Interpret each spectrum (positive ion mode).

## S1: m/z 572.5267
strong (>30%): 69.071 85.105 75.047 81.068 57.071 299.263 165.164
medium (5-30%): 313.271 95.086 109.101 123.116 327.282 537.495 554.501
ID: Ion formula C34H70NO5+; adduct and structure open. Class: Glycerolipids. RT = 31.7 min.
Assigned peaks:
- 57.071 C4H9+
- 69.071 C5H9+
- 81.068 C6H9+
- 95.086 C7H11+
- 109.101 C8H13+
- 123.116 C9H15+
- 165.164 C12H21+
- 313.271 C19H37O3+

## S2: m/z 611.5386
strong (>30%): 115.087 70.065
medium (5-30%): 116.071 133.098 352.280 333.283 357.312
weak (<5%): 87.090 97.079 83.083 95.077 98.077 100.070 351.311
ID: C36H71N2O5+; most likely C36H70N2O5 as [M+H]+. No structure assigned. Class: Carboxylic acids and derivatives. RT = 31.8 min.
Candidates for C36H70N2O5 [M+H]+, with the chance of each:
- CCCCCCCCCCCCCCCC(=O)OC(CCCCCCC)CCCCCCC(=O)NC(CCCN)C(=O)O, p=9%
- CCCCCCCCCCCCCCCC(=O)OC(CCCCCCCCCCCC)CC(=O)NC(CCCN)C(=O)O (in silico), p=6%
- not listed, p=85%
Assigned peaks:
- 70.065 C4H8N+
- 115.087 C5H11N2O+
- 116.071 C5H10NO2+
- 133.098 C5H13N2O2+
- 333.283 C22H37O2+
- 357.312 C20H41N2O3+

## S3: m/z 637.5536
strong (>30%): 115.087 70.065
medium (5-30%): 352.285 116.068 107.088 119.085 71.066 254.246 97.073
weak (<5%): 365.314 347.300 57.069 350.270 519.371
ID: C38H73N2O5+; most likely C38H72N2O5 as [M+H]+. No structure assigned. Class: Carboxylic acids and derivatives. RT = 31.8 min.
Candidates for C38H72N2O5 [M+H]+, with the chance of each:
- CCCCCCCC=CCCCCCCCC(=O)OC(CCCCCCCC)CCCCCCC(=O)NC(CCCN)C(=O)O, p=30%
- CCCCCCC=CCCCCCCCC(=O)OC(CCCCCCCC)CCCCCCCC(=O)NC(CCCN)C(=O)O, p=4%
- CCCCCC=CCCCCCCCC(=O)OC(CCCCCCCCC)CCCCCCCC(=O)NC(CCCN)C(=O)O, p=3%
- not listed, p=63%
Assigned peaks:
- 70.065 C4H8N+
- 115.087 C5H11N2O+
- 119.085 C9H11+
- 254.246 C16H32NO+
- 352.285 C21H38NO3+
- 365.314 C22H41N2O2+

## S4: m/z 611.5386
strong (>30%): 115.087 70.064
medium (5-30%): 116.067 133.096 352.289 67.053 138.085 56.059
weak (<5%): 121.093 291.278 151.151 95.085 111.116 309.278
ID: C36H71N2O5+; most likely C36H70N2O5 as [M+H]+. No structure assigned. Class: Carboxylic acids and derivatives. RT = 31.8 min.
Candidates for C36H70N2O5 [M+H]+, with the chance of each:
- CCCCCCCCCCCCCCCC(=O)OC(CCCCCCC)CCCCCCC(=O)NC(CCCN)C(=O)O, p=9%
- CCCCCCCCCCCCCCCC(=O)OC(CCCCCCCCCCCC)CC(=O)NC(CCCN)C(=O)O (in silico), p=6%
- not listed, p=85%
Assigned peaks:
- 67.053 C5H7+
- 70.064 C4H8N+
- 115.087 C5H11N2O+
- 133.096 C5H13N2O2+
- 291.278 C19H35N2+
- 352.289 C21H38NO3+

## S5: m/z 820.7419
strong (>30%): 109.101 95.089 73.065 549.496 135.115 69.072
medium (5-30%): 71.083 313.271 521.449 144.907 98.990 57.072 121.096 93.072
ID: C51H98NO6+; most likely C51H94O6 as [M+NH4]+. No structure assigned. Class: Glycerolipids. RT = 31.9 min.
Assigned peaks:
- 57.072 C4H9+
- 73.065 C4H9O+
- 93.072 C7H9+
- 109.101 C8H13+
- 135.115 C10H15+
- 313.271 C19H37O3+

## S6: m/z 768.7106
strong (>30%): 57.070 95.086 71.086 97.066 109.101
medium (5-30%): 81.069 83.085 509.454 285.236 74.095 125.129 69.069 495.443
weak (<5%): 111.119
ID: Best ion formula, uncertain: C47H94NO6+. RT = 31.9 min.
Assigned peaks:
- 57.070 C4H9+
- 69.069 C5H9+
- 71.086 C5H11+
- 81.069 C6H9+
- 83.085 C6H11+
- 95.086 C7H11+
- 97.066 C6H9O+
- 109.101 C8H13+
- 495.443 C31H59O4+
- 509.454 C32H61O4+

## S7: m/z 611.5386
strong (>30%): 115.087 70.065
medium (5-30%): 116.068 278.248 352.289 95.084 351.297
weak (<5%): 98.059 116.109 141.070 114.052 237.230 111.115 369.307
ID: C36H71N2O5+; most likely C36H70N2O5 as [M+H]+. No structure assigned. Class: Carboxylic acids and derivatives. RT = 32.0 min.
Candidates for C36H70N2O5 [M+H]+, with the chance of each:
- CCCCCCCCCCCCCCCC(=O)OC(CCCCCCC)CCCCCCC(=O)NC(CCCN)C(=O)O, p=9%
- CCCCCCCCCCCCCCCC(=O)OC(CCCCCCCCCCCC)CC(=O)NC(CCCN)C(=O)O (in silico), p=6%
- not listed, p=85%
Assigned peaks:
- 70.065 C4H8N+
- 95.084 C7H11+
- 98.059 C5H8NO+
- 115.087 C5H11N2O+
- 278.248 C18H32NO+
- 351.297 C21H39N2O2+
- 352.289 C21H38NO3+

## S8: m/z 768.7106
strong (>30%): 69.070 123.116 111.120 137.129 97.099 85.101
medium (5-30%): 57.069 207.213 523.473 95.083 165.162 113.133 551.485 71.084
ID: Lipid: TG 44:0 (C47H90O6, [M+NH4]+). RT = 32.2 min.
Assigned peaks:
- 57.069 C4H9+
- 69.070 C5H9+
- 71.084 C5H11+
- 85.101 C6H13+
- 113.133 C8H17+
- 123.116 C9H15+
- 165.162 C12H21+
- 207.213 C15H27+
- 523.473 C33H63O4+

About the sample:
Source: Streptomyces sp.
Mass spectrometer: 6530A Q-TOF LC/MS
Study design: Extracts of environmental Streptomyces and Nocardia actinobacterial isolates from Mexico were profiled by LC-MS/MS for natural products discovery. The design is a survey of isolates without treatment groups.
Sample: latitude and longitude as deposited: 26.59 N, 102.03 W; strain: CC228A
Data set: Mexican Actinobacterial Isolates
Accession: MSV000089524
